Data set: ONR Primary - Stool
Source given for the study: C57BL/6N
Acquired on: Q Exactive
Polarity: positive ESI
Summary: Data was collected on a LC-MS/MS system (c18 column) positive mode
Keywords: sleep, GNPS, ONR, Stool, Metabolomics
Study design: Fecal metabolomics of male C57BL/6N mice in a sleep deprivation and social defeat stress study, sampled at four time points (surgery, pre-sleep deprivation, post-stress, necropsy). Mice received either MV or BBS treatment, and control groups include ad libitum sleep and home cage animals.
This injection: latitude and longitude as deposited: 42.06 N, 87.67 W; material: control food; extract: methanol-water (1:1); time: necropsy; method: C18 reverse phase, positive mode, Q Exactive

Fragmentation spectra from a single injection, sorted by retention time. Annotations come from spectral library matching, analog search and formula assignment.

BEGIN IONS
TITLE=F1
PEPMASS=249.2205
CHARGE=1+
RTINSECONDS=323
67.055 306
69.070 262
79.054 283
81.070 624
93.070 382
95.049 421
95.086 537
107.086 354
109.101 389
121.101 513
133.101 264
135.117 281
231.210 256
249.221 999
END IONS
Composition C17H29O+; not identified further. Estimated probability 1.00.
Peaks: 249.221 precursor; 231.210 C17H27+ (H2O lost); 135.117 C10H15+; 133.101 C10H13+; 121.101 C9H13+; 109.101 C8H13+; 107.086 C8H11+; 95.086 C7H11+; 95.049 C6H7O+; 93.070 C7H9+; 81.070 C6H9+; 79.054 C6H7+; 69.070 C5H9+; 67.055 C5H7+

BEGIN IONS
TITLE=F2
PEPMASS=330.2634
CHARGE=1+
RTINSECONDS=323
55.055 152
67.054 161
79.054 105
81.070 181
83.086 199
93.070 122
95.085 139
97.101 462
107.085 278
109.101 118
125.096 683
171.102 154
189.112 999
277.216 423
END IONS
Composition C18H36NO4+; not identified further. Class: Fatty Acyls. Estimated probability 1.00.
Peaks: 277.216 C18H29O2+ (2 H2O + NH3 lost); 189.112 C9H17O4+; 171.102 C9H15O3+; 125.096 C8H13O+; 109.101 C8H13+; 107.085 C8H11+; 97.101 C7H13+; 95.085 C7H11+; 93.070 C7H9+; 83.086 C6H11+; 81.070 C6H9+; 79.054 C6H7+; 67.054 C5H7+; 55.055 C4H7+

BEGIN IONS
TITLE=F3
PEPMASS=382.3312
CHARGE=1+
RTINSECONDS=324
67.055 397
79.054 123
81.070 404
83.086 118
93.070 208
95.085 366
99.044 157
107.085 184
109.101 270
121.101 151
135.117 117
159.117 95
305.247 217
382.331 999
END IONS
Composition C23H44NO3+; not identified further. Estimated probability 1.00.
Peaks: 382.331 precursor; 305.247 C20H33O2+ (C3H11NO lost); 159.117 C12H15+; 135.117 C10H15+; 121.101 C9H13+; 109.101 C8H13+; 107.085 C8H11+; 99.044 C5H7O2+; 95.085 C7H11+; 93.070 C7H9+; 83.086 C6H11+; 81.070 C6H9+; 79.054 C6H7+; 67.055 C5H7+

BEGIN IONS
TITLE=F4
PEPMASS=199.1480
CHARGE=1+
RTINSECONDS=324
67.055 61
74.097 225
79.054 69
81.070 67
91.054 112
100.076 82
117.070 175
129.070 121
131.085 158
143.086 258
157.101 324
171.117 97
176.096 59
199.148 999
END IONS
Composition C15H19+; not identified further. Estimated probability 1.00.
Peaks: 199.148 precursor; 171.117 C13H15+ (C2H4 lost); 157.101 C12H13+ (C3H6 lost); 143.086 C11H11+ (C4H8 lost); 131.085 C10H11+ (C5H8 lost); 129.070 C10H9+ (C5H10 lost); 117.070 C9H9+ (C6H10 lost); 91.054 C7H7+; 81.070 C6H9+; 79.054 C6H7+; 67.055 C5H7+

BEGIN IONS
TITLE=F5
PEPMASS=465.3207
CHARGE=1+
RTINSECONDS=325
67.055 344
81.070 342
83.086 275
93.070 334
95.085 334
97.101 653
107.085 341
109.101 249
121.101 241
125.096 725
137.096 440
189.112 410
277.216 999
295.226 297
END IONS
Tentative composition C27H45O6+. Estimated probability 0.78.
Peaks: 295.226 C18H31O3+; 277.216 C18H29O2+; 189.112 C9H17O4+; 137.096 C9H13O+; 125.096 C8H13O+; 121.101 C9H13+; 109.101 C8H13+; 107.085 C8H11+; 97.101 C7H13+; 95.085 C7H11+; 93.070 C7H9+; 83.086 C6H11+; 81.070 C6H9+; 67.055 C5H7+

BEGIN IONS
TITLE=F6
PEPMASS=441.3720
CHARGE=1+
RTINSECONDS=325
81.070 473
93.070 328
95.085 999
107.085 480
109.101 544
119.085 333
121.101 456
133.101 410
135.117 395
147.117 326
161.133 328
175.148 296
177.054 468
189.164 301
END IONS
Composition C30H49O2+; not identified further. Class: Prenol lipids. Estimated probability 1.00.
Chance of each structure for C30H48O2 [M+H]+: allobetulone, CC1(C)CCC23CCC4(C)C(CCC5C6(C)CCC(=O)C(C)(C)C6CCC54C)C2C1OC3, p=0.08; Betulinaldehyde, C=C(C)C1CCC2(C=O)CCC3(C)C(CCC4C5(C)CCC(O)C(C)(C)C5CCC43C)C12, p=0.04; CC1(C)CCC23CCC4(C)C(CCC5C6(C)C(=O)CCC(C)(C)C6CCC54C)C2C1OC3, p=0.04; C=C(C=O)C1CCC2(C)CCC3(C)C(CCC4C5(C)CCC(O)C(C)(C)C5CCC43C)C12, p=0.03; none of these, p=0.81
Peaks: 189.164 C14H21+; 175.148 C13H19+; 161.133 C12H17+; 147.117 C11H15+; 135.117 C10H15+; 133.101 C10H13+; 121.101 C9H13+; 119.085 C9H11+; 109.101 C8H13+; 107.085 C8H11+; 95.085 C7H11+; 93.070 C7H9+; 81.070 C6H9+

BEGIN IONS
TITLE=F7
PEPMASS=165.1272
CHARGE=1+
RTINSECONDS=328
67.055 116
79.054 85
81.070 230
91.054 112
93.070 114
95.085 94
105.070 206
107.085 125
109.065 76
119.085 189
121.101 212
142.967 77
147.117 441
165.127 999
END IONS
Composition C11H17O+; not identified further. Class: Organooxygen compounds. Estimated probability 1.00.
Peaks: 165.127 precursor; 147.117 C11H15+ (H2O lost); 121.101 C9H13+ (C2H4O lost); 119.085 C9H11+ (C2H6O lost); 109.065 C7H9O+ (C4H8 lost); 107.085 C8H11+ (C3H6O lost); 105.070 C8H9+ (C3H8O lost); 95.085 C7H11+ (C4H6O lost); 93.070 C7H9+ (C4H8O lost); 91.054 C7H7+ (C4H10O lost); 81.070 C6H9+ (C5H8O lost); 79.054 C6H7+ (C5H10O lost); 67.055 C5H7+ (C6H10O lost)

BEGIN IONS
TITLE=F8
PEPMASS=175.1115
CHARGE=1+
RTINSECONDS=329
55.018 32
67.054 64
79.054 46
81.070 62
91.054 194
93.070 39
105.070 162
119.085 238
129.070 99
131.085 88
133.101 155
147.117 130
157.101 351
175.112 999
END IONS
Composition C12H15O+; not identified further. Estimated probability 1.00.
Peaks: 175.112 precursor; 157.101 C12H13+ (H2O lost); 147.117 C11H15+ (CO lost); 133.101 C10H13+ (C2H2O lost); 131.085 C10H11+ (C2H4O lost); 129.070 C10H9+ (C2H6O lost); 119.085 C9H11+ (C3H4O lost); 105.070 C8H9+ (C4H6O lost); 93.070 C7H9+ (C5H6O lost); 91.054 C7H7+ (C5H8O lost); 81.070 C6H9+ (C6H6O lost); 79.054 C6H7+ (C6H8O lost); 67.054 C5H7+; 55.018 C3H3O+

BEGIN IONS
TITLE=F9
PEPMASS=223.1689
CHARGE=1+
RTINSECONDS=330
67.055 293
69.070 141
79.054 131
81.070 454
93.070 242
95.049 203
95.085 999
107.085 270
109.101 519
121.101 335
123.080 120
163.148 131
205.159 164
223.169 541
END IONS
Composition C14H23O2+; not identified further. Estimated probability 1.00.
Peaks: 223.169 precursor; 205.159 C14H21O+ (H2O lost); 163.148 C12H19+ (C2H4O2 lost); 123.080 C8H11O+; 121.101 C9H13+; 109.101 C8H13+; 107.085 C8H11+; 95.085 C7H11+; 95.049 C6H7O+; 93.070 C7H9+; 81.070 C6H9+; 79.054 C6H7+; 69.070 C5H9+; 67.055 C5H7+

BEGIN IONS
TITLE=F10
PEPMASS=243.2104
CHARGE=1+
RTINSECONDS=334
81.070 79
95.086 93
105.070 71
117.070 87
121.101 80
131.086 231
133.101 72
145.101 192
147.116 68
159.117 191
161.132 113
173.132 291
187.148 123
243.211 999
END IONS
Composition C18H27+; not identified further. Estimated probability 1.00.
Peaks: 243.211 precursor; 187.148 C14H19+ (C4H8 lost); 173.132 C13H17+ (C5H10 lost); 161.132 C12H17+ (C6H10 lost); 159.117 C12H15+ (C6H12 lost); 147.116 C11H15+ (C7H12 lost); 145.101 C11H13+ (C7H14 lost); 133.101 C10H13+; 131.086 C10H11+; 121.101 C9H13+; 117.070 C9H9+; 105.070 C8H9+; 95.086 C7H11+; 81.070 C6H9+

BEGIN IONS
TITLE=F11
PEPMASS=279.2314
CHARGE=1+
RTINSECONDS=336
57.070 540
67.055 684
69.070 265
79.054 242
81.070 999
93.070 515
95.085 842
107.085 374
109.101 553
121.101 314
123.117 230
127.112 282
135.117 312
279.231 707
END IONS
Composition C18H31O2+; not identified further. Class: Fatty Acyls. Estimated probability 1.00.
Peaks: 279.231 precursor; 135.117 C10H15+; 127.112 C8H15O+; 123.117 C9H15+; 121.101 C9H13+; 109.101 C8H13+; 107.085 C8H11+; 95.085 C7H11+; 93.070 C7H9+; 81.070 C6H9+; 79.054 C6H7+; 69.070 C5H9+; 67.055 C5H7+; 57.070 C4H9+

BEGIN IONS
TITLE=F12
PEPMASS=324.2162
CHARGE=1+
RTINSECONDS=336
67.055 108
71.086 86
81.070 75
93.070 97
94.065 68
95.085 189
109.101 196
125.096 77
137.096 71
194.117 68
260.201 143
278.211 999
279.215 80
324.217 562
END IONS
Likely formula C18H29NO4 ([M+H]+, ion C18H30NO4+). Estimated probability 0.82.
Chance of each structure for C18H29NO4 [M+H]+: CCCCCC(O)C=Cc1ocnc1CCCCCCC(=O)O, p=0.06; 10-nitrooctadeca-9,12,15-trienoic acid, CCC=CCC=CCC(=CCCCCCCCC(=O)O)[N+](=O)[O-], p=0.04; none of these, p=0.90
Peaks: 324.217 precursor; 278.211 C17H28NO2+ (CH2O2 lost); 260.201 C17H26NO+ (CH2O2 + H2O lost); 194.117 C11H16NO2+; 137.096 C9H13O+; 125.096 C8H13O+; 109.101 C8H13+; 95.085 C7H11+; 94.065 C6H8N+; 93.070 C7H9+; 81.070 C6H9+; 71.086 C5H11+; 67.055 C5H7+

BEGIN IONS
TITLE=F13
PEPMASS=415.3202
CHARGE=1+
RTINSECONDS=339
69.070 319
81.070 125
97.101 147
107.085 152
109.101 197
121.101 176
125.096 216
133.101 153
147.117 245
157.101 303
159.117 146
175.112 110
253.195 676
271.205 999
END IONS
Level 3: C27H42O3 | [M+H]+ | diosgenin or isomer | CC1CCC2(OC1)OC1CC3C4CC=C5CC(O)CCC5(C)C4CCC3(C)C1C2C. Belongs to Prenol lipids.
Peaks: 271.205 C19H27O+; 253.195 C19H25+; 175.112 C12H15O+; 159.117 C12H15+; 157.101 C12H13+; 147.117 C11H15+; 133.101 C10H13+; 121.101 C9H13+; 109.101 C8H13+; 107.085 C8H11+; 81.070 C6H9+

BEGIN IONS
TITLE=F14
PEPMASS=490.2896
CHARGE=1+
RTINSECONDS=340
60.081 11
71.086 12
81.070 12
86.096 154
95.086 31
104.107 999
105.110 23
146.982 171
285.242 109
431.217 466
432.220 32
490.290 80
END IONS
[M+Na]+ of LPC 14:0, C22H46NO7P; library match, given at the level the spectrum supports. The spectrum gives chain length, not branching or attachment site. Compound class: lysophosphatidylcholine.
Peaks: 490.290 precursor; 431.217 C19H37NaO7P+ (C3H9N lost); 285.242 C17H33O3+; 146.982 C2H5NaO4P+; 104.107 C5H14NO+; 86.096 C5H12N+

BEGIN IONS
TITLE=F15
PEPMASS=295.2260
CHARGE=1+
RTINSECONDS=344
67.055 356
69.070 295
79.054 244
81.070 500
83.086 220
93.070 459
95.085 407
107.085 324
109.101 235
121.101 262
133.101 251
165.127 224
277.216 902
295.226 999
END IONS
Composition C18H31O3+; not identified further. Estimated probability 1.00.
Peaks: 295.226 precursor; 277.216 C18H29O2+ (H2O lost); 165.127 C11H17O+; 133.101 C10H13+; 121.101 C9H13+; 109.101 C8H13+; 107.085 C8H11+; 95.085 C7H11+; 93.070 C7H9+; 83.086 C6H11+; 81.070 C6H9+; 79.054 C6H7+; 69.070 C5H9+; 67.055 C5H7+

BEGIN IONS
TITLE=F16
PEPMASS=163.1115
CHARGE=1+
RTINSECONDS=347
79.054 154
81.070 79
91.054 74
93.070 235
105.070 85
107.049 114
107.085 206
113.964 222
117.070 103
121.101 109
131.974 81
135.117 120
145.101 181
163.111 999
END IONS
Composition C11H15O+; not identified further. Estimated probability 1.00.
Peaks: 163.111 precursor; 145.101 C11H13+ (H2O lost); 135.117 C10H15+ (CO lost); 121.101 C9H13+ (C2H2O lost); 117.070 C9H9+ (C2H6O lost); 107.085 C8H11+ (C3H4O lost); 107.049 C7H7O+ (C4H8 lost); 105.070 C8H9+ (C3H6O lost); 93.070 C7H9+ (C4H6O lost); 91.054 C7H7+ (C4H8O lost); 81.070 C6H9+ (C5H6O lost); 79.054 C6H7+ (C5H8O lost)

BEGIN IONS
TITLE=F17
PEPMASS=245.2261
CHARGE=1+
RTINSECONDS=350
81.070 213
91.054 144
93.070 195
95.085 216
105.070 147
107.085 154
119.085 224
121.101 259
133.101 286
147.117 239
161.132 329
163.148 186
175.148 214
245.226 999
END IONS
Composition C18H29+; not identified further. Estimated probability 1.00.
Peaks: 245.226 precursor; 175.148 C13H19+ (C5H10 lost); 163.148 C12H19+ (C6H10 lost); 161.132 C12H17+ (C6H12 lost); 147.117 C11H15+ (C7H14 lost); 133.101 C10H13+; 121.101 C9H13+; 119.085 C9H11+; 107.085 C8H11+; 105.070 C8H9+; 95.085 C7H11+; 93.070 C7H9+; 91.054 C7H7+; 81.070 C6H9+

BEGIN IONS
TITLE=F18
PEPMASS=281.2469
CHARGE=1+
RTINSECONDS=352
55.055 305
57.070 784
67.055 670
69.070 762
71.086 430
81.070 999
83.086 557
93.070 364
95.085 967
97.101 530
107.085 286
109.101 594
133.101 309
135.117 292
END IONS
Composition C18H33O2+; not identified further. Class: Fatty Acyls. Estimated probability 1.00.
Chance of each structure for C18H34O3 [M+H-H2O]+: 10-Oxooctadecanoic acid, CCCCCCCCC(=O)CCCCCCCCC(=O)O, p=0.30; FA 18:1+1O, CCCCCCCCC1OC1CCCCCCCC(=O)O, p=0.03; none of these, p=0.67
Peaks: 135.117 C10H15+; 133.101 C10H13+; 109.101 C8H13+; 107.085 C8H11+; 97.101 C7H13+; 95.085 C7H11+; 93.070 C7H9+; 83.086 C6H11+; 81.070 C6H9+; 71.086 C5H11+; 69.070 C5H9+; 67.055 C5H7+; 57.070 C4H9+; 55.055 C4H7+

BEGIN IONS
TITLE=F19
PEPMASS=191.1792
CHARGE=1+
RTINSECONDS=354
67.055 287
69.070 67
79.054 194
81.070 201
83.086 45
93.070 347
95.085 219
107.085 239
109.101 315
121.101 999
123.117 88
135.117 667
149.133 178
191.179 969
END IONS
Composition C14H23+; not identified further. Estimated probability 1.00.
Peaks: 191.179 precursor; 149.133 C11H17+ (C3H6 lost); 135.117 C10H15+ (C4H8 lost); 123.117 C9H15+ (C5H8 lost); 121.101 C9H13+ (C5H10 lost); 109.101 C8H13+ (C6H10 lost); 107.085 C8H11+ (C6H12 lost); 95.085 C7H11+ (C7H12 lost); 93.070 C7H9+ (C7H14 lost); 83.086 C6H11+; 81.070 C6H9+; 79.054 C6H7+; 69.070 C5H9+; 67.055 C5H7+

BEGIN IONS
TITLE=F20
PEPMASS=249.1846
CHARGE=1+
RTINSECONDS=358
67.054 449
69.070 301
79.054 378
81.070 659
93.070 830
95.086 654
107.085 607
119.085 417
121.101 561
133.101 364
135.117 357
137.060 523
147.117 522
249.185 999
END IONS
Composition C16H25O2+; not identified further. Estimated probability 1.00.
Peaks: 249.185 precursor; 147.117 C11H15+; 137.060 C8H9O2+; 135.117 C10H15+; 133.101 C10H13+; 121.101 C9H13+; 119.085 C9H11+; 107.085 C8H11+; 95.086 C7H11+; 93.070 C7H9+; 81.070 C6H9+; 79.054 C6H7+; 69.070 C5H9+; 67.054 C5H7+

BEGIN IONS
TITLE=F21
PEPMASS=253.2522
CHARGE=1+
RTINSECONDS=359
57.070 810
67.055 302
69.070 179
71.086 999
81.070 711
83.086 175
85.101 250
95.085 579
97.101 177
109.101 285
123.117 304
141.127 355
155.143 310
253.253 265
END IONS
Composition C17H33O+; not identified further. Class: Fatty Acyls. Estimated probability 1.00.
Peaks: 253.253 precursor; 155.143 C10H19O+ (C7H14 lost); 141.127 C9H17O+; 123.117 C9H15+; 109.101 C8H13+; 97.101 C7H13+; 95.085 C7H11+; 85.101 C6H13+; 83.086 C6H11+; 81.070 C6H9+; 71.086 C5H11+; 69.070 C5H9+; 67.055 C5H7+; 57.070 C4H9+

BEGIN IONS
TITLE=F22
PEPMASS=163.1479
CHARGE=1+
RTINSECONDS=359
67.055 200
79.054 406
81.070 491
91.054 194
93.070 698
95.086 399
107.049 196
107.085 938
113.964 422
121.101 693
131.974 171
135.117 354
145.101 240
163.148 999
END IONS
Composition C12H19+; not identified further. Estimated probability 0.99.
Peaks: 163.148 precursor; 135.117 C10H15+ (C2H4 lost); 121.101 C9H13+ (C3H6 lost); 107.085 C8H11+ (C4H8 lost); 95.086 C7H11+ (C5H8 lost); 93.070 C7H9+ (C5H10 lost); 91.054 C7H7+ (C5H12 lost); 81.070 C6H9+ (C6H10 lost); 79.054 C6H7+ (C6H12 lost); 67.055 C5H7+ (C7H12 lost)

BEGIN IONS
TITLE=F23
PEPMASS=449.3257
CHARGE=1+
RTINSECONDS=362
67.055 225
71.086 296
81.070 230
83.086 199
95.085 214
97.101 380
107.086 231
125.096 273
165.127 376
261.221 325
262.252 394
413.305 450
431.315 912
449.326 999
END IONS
Composition C27H45O5+; not identified further. Estimated probability 0.92.
Peaks: 449.326 precursor; 431.315 C27H43O4+ (H2O lost); 413.305 C27H41O3+ (2 H2O lost); 261.221 C18H29O+; 165.127 C11H17O+; 125.096 C8H13O+; 107.086 C8H11+; 97.101 C7H13+; 95.085 C7H11+; 83.086 C6H11+; 81.070 C6H9+; 71.086 C5H11+; 67.055 C5H7+

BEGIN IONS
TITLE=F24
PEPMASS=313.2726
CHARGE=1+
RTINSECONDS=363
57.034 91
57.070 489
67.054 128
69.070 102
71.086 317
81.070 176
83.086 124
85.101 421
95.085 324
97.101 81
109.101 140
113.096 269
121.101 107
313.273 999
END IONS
Composition C19H37O3+; not identified further. Class: Glycerolipids. Estimated probability 1.00.
Peaks: 313.273 precursor; 121.101 C9H13+; 113.096 C7H13O+; 109.101 C8H13+; 97.101 C7H13+; 95.085 C7H11+; 85.101 C6H13+; 83.086 C6H11+; 81.070 C6H9+; 71.086 C5H11+; 69.070 C5H9+; 67.054 C5H7+; 57.070 C4H9+; 57.034 C3H5O+

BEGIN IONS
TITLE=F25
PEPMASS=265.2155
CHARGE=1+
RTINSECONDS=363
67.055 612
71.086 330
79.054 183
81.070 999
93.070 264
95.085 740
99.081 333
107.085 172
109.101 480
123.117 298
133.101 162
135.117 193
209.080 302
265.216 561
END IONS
Composition C17H29O2+; not identified further. Estimated probability 1.00.
Peaks: 265.216 precursor; 135.117 C10H15+; 133.101 C10H13+; 123.117 C9H15+; 109.101 C8H13+; 107.085 C8H11+; 99.081 C6H11O+; 95.085 C7H11+; 93.070 C7H9+; 81.070 C6H9+; 79.054 C6H7+; 71.086 C5H11+; 67.055 C5H7+

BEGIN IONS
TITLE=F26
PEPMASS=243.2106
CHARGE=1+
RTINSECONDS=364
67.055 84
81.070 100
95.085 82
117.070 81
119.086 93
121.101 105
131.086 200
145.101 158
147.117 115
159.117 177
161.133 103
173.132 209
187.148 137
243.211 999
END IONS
Composition C18H27+; not identified further. Estimated probability 1.00.
Peaks: 243.211 precursor; 187.148 C14H19+ (C4H8 lost); 173.132 C13H17+ (C5H10 lost); 161.133 C12H17+ (C6H10 lost); 159.117 C12H15+ (C6H12 lost); 147.117 C11H15+ (C7H12 lost); 145.101 C11H13+ (C7H14 lost); 131.086 C10H11+; 121.101 C9H13+; 119.086 C9H11+; 117.070 C9H9+; 95.085 C7H11+; 81.070 C6H9+; 67.055 C5H7+

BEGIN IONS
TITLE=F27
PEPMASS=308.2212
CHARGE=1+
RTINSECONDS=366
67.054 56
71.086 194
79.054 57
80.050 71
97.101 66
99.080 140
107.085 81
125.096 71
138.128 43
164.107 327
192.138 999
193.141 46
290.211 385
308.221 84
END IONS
Likely formula C18H29NO3 ([M+H]+, ion C18H30NO3+). Estimated probability 0.94.
Peaks: 308.221 precursor; 290.211 C18H28NO2+ (H2O lost); 192.138 C12H18NO+; 164.107 C10H14NO+; 138.128 C9H16N+; 125.096 C8H13O+; 107.085 C8H11+; 99.080 C6H11O+; 97.101 C7H13+; 80.050 C5H6N+; 79.054 C6H7+; 71.086 C5H11+; 67.054 C5H7+

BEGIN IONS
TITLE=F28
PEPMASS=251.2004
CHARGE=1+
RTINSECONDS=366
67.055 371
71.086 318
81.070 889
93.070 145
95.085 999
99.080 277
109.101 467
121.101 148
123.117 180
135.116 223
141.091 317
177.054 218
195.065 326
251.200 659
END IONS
Composition C16H27O2+; not identified further. Class: Fatty Acyls. Estimated probability 1.00.
Peaks: 251.200 precursor; 141.091 C8H13O2+; 135.116 C10H15+; 123.117 C9H15+; 121.101 C9H13+; 109.101 C8H13+; 99.080 C6H11O+; 95.085 C7H11+; 93.070 C7H9+; 81.070 C6H9+; 71.086 C5H11+; 67.055 C5H7+

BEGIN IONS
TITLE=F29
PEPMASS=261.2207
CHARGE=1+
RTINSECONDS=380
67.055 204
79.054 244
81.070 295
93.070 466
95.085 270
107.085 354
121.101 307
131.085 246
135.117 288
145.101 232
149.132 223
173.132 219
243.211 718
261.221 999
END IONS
Composition C18H29O+; not identified further. Class: Fatty Acyls. Estimated probability 1.00.
Peaks: 261.221 precursor; 243.211 C18H27+ (H2O lost); 173.132 C13H17+ (C5H12O lost); 149.132 C11H17+; 145.101 C11H13+; 135.117 C10H15+; 131.085 C10H11+; 121.101 C9H13+; 107.085 C8H11+; 95.085 C7H11+; 93.070 C7H9+; 81.070 C6H9+; 79.054 C6H7+; 67.055 C5H7+

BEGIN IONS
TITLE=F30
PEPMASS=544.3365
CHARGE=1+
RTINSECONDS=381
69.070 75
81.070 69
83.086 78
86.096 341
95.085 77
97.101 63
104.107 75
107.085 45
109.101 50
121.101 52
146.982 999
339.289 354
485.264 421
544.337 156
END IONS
[M+Na]+ of LPC 18:1, C26H52NO7P. Estimated probability 0.91.
Peaks: 544.337 precursor; 485.264 C23H43NaO7P+ (C3H9N lost); 339.289 C21H39O3+; 146.982 C2H5NaO4P+; 121.101 C9H13+; 109.101 C8H13+; 107.085 C8H11+; 104.107 C5H14NO+; 97.101 C7H13+; 95.085 C7H11+; 86.096 C5H12N+; 83.086 C6H11+; 81.070 C6H9+; 69.070 C5H9+
